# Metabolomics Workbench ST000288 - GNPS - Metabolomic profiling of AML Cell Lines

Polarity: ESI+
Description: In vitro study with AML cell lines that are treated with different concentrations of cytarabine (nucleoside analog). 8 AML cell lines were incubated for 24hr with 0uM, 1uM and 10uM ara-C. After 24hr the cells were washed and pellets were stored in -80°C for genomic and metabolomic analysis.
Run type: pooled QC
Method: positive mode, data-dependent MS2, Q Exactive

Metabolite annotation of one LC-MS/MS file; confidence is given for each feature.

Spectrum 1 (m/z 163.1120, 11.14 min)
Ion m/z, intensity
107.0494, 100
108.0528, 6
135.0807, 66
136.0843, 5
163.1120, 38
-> Ion formula C11H15O+; adduct and structure open.
Structure candidates for C11H16O2 [M+H-H2O]+, most likely first: 1-(4-ethoxyphenyl)propan-1-ol, CCOc1ccc(C(O)CC)cc1 0.18; none of these 0.82
Assigned peaks: 107.0494 = C7H7O+ loss of C4H8; 135.0807 = C9H11O+ loss of C2H4; 163.1120 = C11H15O+ (precursor)

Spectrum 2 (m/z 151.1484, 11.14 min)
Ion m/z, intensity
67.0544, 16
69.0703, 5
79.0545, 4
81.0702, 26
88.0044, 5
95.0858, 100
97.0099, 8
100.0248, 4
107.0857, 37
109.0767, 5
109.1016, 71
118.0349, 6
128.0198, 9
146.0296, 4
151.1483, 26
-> Ion formula C11H19+; adduct and structure open.
Assigned peaks: 67.0544 = C5H7+ loss of C6H12; 69.0703 = C5H9+ loss of C6H10; 79.0545 = C6H7+ loss of C5H12; 81.0702 = C6H9+ loss of C5H10; 95.0858 = C7H11+ loss of C4H8; 107.0857 = C8H11+ loss of C3H8; 109.1016 = C8H13+ loss of C3H6; 151.1483 = C11H19+ (precursor)

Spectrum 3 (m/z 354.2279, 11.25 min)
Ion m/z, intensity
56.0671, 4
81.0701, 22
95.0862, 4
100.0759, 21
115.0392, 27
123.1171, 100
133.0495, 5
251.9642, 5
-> Best ion formula, uncertain: C19H32NO5+.
Assigned peaks: 81.0701 = C6H9+; 95.0862 = C7H11+; 100.0759 = C5H10NO+; 115.0392 = C5H7O3+; 123.1171 = C9H15+; 133.0495 = C5H9O4+

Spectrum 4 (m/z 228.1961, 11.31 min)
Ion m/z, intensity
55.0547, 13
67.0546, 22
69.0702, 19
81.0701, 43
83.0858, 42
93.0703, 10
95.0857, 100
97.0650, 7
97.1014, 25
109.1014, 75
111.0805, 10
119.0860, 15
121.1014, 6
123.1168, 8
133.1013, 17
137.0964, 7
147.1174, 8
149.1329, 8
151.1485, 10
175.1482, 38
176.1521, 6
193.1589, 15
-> Ion formula C13H26NO2+; adduct and structure open. Likely class: Fatty Acyls.
Assigned peaks: 55.0547 = C4H7+; 67.0546 = C5H7+; 69.0702 = C5H9+; 81.0701 = C6H9+; 83.0858 = C6H11+; 93.0703 = C7H9+; 95.0857 = C7H11+; 97.0650 = C6H9O+; 97.1014 = C7H13+; 109.1014 = C8H13+; 111.0805 = C7H11O+; 119.0860 = C9H11+; 121.1014 = C9H13+; 123.1168 = C9H15+; 133.1013 = C10H13+ loss of C3H13NO2; 147.1174 = C11H15+ loss of C2H11NO2; 149.1329 = C11H17+ loss of C2H9NO2; 151.1485 = C11H19+ loss of C2H7NO2; 175.1482 = C13H19+ loss of 2 H2O + NH3; 193.1589 = C13H21O+ loss of H2O + NH3

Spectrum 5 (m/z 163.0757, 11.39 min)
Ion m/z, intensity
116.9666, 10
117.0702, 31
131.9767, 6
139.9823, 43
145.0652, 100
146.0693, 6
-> C10H11O2+; most likely C10H10O2 as [M+H]+. No structure assigned.
Assigned peaks: 117.0702 = C9H9+ loss of CH2O2; 145.0652 = C10H9O+ loss of H2O

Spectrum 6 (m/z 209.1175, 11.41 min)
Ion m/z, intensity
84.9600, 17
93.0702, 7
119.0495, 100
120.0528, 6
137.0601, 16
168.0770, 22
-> C12H17O3+; most likely C12H16O3 as [M+H]+. No structure assigned. Likely class: Benzene and substituted derivatives.
Assigned peaks: 93.0702 = C7H9+; 119.0495 = C8H7O+ loss of C4H10O2; 137.0601 = C8H9O2+ loss of C4H8O

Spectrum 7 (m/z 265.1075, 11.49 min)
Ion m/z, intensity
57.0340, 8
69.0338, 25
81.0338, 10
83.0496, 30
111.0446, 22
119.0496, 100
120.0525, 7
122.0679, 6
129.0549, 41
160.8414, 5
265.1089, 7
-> Ion formula C14H17O5+; adduct and structure open. Likely class: Benzene and substituted derivatives.
Assigned peaks: 57.0340 = C3H5O+; 69.0338 = C4H5O+; 81.0338 = C5H5O+; 83.0496 = C5H7O+; 111.0446 = C6H7O2+; 119.0496 = C8H7O+; 129.0549 = C6H9O3+; 265.1089 = C14H17O5+ (precursor)

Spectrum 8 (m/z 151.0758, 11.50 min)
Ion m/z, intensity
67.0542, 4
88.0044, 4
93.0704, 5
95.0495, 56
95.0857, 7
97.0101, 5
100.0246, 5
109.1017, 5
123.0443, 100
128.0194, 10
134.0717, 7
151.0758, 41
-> Ion formula C9H11O2+; adduct and structure open.
Structure candidates for C9H10O2 [M+H]+, most likely first: 4-ethoxybenzaldehyde, CCOc1ccc(C=O)cc1 0.18; none of these 0.82
Assigned peaks: 67.0542 = C5H7+ loss of C4H4O2; 93.0704 = C7H9+ loss of C2H2O2; 95.0495 = C6H7O+ loss of C3H4O; 95.0857 = C7H11+ loss of C2O2; 123.0443 = C7H7O2+ loss of C2H4; 151.0758 = C9H11O2+ (precursor)

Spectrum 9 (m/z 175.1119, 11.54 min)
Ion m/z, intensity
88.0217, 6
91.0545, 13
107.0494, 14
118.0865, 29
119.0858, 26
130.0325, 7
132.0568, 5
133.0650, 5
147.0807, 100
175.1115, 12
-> Ion formula C12H15O+; adduct and structure open.
Assigned peaks: 91.0545 = C7H7+ loss of C5H8O; 107.0494 = C7H7O+ loss of C5H8; 119.0858 = C9H11+ loss of C3H4O; 133.0650 = C9H9O+ loss of C3H6; 147.0807 = C10H11O+ loss of C2H4; 175.1115 = C12H15O+ (precursor)

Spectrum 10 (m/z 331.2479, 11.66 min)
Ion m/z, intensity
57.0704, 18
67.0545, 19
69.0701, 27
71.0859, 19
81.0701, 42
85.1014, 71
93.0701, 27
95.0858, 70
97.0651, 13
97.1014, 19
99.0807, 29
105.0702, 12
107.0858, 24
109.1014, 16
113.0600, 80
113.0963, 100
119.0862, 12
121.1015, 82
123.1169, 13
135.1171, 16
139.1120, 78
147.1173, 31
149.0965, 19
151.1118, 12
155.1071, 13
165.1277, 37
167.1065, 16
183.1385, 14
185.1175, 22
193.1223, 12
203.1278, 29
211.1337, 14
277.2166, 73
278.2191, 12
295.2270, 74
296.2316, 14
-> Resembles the [M+H]+ spectrum of FA 18:1;O2 (m/z 315.2530); the precursor differs by +O. Formula C18H34O5, [M+H]+. Treat the relationship as a lead only.
Assigned peaks: 57.0704 = C4H9+; 67.0545 = C5H7+; 69.0701 = C5H9+; 71.0859 = C5H11+; 81.0701 = C6H9+; 85.1014 = C6H13+; 93.0701 = C7H9+; 95.0858 = C7H11+; 97.0651 = C6H9O+; 97.1014 = C7H13+; 99.0807 = C6H11O+; 107.0858 = C8H11+; 109.1014 = C8H13+; 113.0963 = C7H13O+; 119.0862 = C9H11+; 121.1015 = C9H13+; 123.1169 = C9H15+; 135.1171 = C10H15+; 139.1120 = C9H15O+; 147.1173 = C11H15+; 149.0965 = C10H13O+; 151.1118 = C10H15O+; 165.1277 = C11H17O+; 167.1065 = C10H15O2+; 183.1385 = C11H19O2+; 203.1278 = C10H19O4+; 277.2166 = C18H29O2+ loss of 3 H2O; 295.2270 = C18H31O3+ loss of 2 H2O

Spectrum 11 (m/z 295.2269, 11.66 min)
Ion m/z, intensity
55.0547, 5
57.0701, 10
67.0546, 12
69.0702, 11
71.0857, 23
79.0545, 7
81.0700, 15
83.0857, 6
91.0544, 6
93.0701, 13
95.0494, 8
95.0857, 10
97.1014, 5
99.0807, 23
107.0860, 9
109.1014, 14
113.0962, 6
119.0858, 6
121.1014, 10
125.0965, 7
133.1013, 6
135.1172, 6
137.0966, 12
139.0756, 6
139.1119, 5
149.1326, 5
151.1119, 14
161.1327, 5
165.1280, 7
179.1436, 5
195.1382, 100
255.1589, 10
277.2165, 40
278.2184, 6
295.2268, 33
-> Ion formula C18H31O3+; adduct and structure open.
Assigned peaks: 55.0547 = C4H7+; 57.0701 = C4H9+; 67.0546 = C5H7+; 69.0702 = C5H9+; 71.0857 = C5H11+; 79.0545 = C6H7+; 81.0700 = C6H9+; 83.0857 = C6H11+; 91.0544 = C7H7+; 93.0701 = C7H9+; 95.0494 = C6H7O+; 95.0857 = C7H11+; 97.1014 = C7H13+; 99.0807 = C6H11O+; 107.0860 = C8H11+; 109.1014 = C8H13+; 113.0962 = C7H13O+; 119.0858 = C9H11+; 121.1014 = C9H13+; 125.0965 = C8H13O+; 133.1013 = C10H13+; 135.1172 = C10H15+; 137.0966 = C9H13O+; 139.0756 = C8H11O2+; 139.1119 = C9H15O+; 149.1326 = C11H17+; 151.1119 = C10H15O+; 161.1327 = C12H17+; 165.1280 = C11H17O+; 179.1436 = C12H19O+; 195.1382 = C12H19O2+; 277.2165 = C18H29O2+ loss of H2O; 295.2268 = C18H31O3+ (precursor)

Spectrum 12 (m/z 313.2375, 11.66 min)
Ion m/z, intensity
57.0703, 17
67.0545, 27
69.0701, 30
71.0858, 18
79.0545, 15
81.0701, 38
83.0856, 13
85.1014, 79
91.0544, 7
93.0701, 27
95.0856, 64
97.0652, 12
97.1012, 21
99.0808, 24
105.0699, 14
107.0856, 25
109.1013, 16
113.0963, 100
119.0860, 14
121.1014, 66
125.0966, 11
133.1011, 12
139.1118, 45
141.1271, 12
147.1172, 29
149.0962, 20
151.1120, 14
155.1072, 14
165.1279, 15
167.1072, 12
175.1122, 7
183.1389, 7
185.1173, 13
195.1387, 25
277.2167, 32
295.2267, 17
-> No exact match. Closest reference: FA 18:1;O2 ([M+H-H2O]+ 297.2424), shifted by +15.9949 (+O). That gives C18H33O4+. Treat the relationship as a lead only.
Assigned peaks: 57.0703 = C4H9+; 67.0545 = C5H7+; 69.0701 = C5H9+; 71.0858 = C5H11+; 79.0545 = C6H7+; 81.0701 = C6H9+; 83.0856 = C6H11+; 85.1014 = C6H13+; 91.0544 = C7H7+; 93.0701 = C7H9+; 95.0856 = C7H11+; 97.0652 = C6H9O+; 97.1012 = C7H13+; 99.0808 = C6H11O+; 105.0699 = C8H9+; 107.0856 = C8H11+; 109.1013 = C8H13+; 113.0963 = C7H13O+; 119.0860 = C9H11+; 121.1014 = C9H13+; 125.0966 = C8H13O+; 133.1011 = C10H13+; 139.1118 = C9H15O+; 147.1172 = C11H15+; 149.0962 = C10H13O+; 151.1120 = C10H15O+; 165.1279 = C11H17O+; 167.1072 = C10H15O2+; 183.1389 = C11H19O2+; 277.2167 = C18H29O2+ loss of 2 H2O; 295.2267 = C18H31O3+ loss of H2O

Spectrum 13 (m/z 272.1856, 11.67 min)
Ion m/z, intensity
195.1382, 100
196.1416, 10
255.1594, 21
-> Ion formula C14H26NO4+; adduct and structure open.
Assigned peaks: 195.1382 = C12H19O2+ loss of C2H7NO2; 255.1594 = C14H23O4+ loss of NH3

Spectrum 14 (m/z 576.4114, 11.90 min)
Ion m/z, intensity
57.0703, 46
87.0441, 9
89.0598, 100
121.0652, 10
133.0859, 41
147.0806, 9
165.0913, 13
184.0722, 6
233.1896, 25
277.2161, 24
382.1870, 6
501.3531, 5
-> C30H58NO9+; most likely C30H54O9 as [M+NH4]+. No structure assigned. Likely class: Benzene and substituted derivatives.
Structure candidates for C30H54O9 [M+NH4]+, most likely first: Anapoe-X-114, CC(C)(C)CC(C)(C)c1ccc(OCCOCCOCCOCCOCCOCCOCCOCCO)cc1 0.59; none of these 0.41
Assigned peaks: 57.0703 = C4H9+; 87.0441 = C4H7O2+; 89.0598 = C4H9O2+; 121.0652 = C8H9O+; 133.0859 = C6H13O3+; 147.0806 = C10H11O+; 165.0913 = C10H13O2+; 233.1896 = C16H25O+; 277.2161 = C18H29O2+

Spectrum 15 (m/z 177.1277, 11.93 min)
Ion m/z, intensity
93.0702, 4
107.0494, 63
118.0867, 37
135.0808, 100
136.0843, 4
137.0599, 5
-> Ion formula C12H17O+; adduct and structure open.
Structure candidates for C12H16O [M+H]+, most likely first: 1-but-3-enyl-4-ethoxybenzene, C=CCCc1ccc(OCC)cc1 0.09; 6-propan-2-yl-3,4-dihydro-2H-chromene, CC(C)c1ccc2c(c1)CCCO2 0.03; none of these 0.88
Assigned peaks: 93.0702 = C7H9+ loss of C5H8O; 107.0494 = C7H7O+ loss of C5H10; 135.0808 = C9H11O+ loss of C3H6

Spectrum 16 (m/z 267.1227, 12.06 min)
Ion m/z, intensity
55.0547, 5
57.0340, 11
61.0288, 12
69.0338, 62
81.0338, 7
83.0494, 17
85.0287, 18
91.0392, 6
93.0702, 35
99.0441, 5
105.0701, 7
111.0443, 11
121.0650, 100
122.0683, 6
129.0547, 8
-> Ion formula C14H19O5+; adduct and structure open.
Structure candidates for C14H20O6 [M+H-H2O]+, most likely first: Cc1ccc(C2OC(CO)C(O)C(C(O)CO)O2)cc1 0.06; Cc1ccc(C2OCC(O)C(C(O)C(O)CO)O2)cc1 0.06; none of these 0.88
Assigned peaks: 55.0547 = C4H7+; 57.0340 = C3H5O+; 61.0288 = C2H5O2+; 69.0338 = C4H5O+; 81.0338 = C5H5O+; 83.0494 = C5H7O+; 85.0287 = C4H5O2+; 91.0392 = C3H7O3+; 93.0702 = C7H9+; 99.0441 = C5H7O2+; 105.0701 = C8H9+; 111.0443 = C6H7O2+; 121.0650 = C8H9O+; 129.0547 = C6H9O3+

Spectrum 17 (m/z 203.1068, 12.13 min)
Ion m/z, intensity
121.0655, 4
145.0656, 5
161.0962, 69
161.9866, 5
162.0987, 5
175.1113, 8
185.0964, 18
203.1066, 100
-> Ion formula C13H15O2+; adduct and structure open.
Assigned peaks: 121.0655 = C8H9O+ loss of C5H6O; 145.0656 = C10H9O+ loss of C3H6O; 161.0962 = C11H13O+ loss of C2H2O; 175.1113 = C12H15O+ loss of CO; 185.0964 = C13H13O+ loss of H2O; 203.1066 = C13H15O2+ (precursor)

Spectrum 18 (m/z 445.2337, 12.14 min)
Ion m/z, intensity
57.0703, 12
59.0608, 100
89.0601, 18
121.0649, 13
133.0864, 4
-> Ion formula C24H33N2O6+; adduct and structure open. Another ion of the same compound would help confirm this.
Assigned peaks: 57.0703 = C4H9+; 59.0608 = C2H7N2+; 121.0649 = C8H9O+
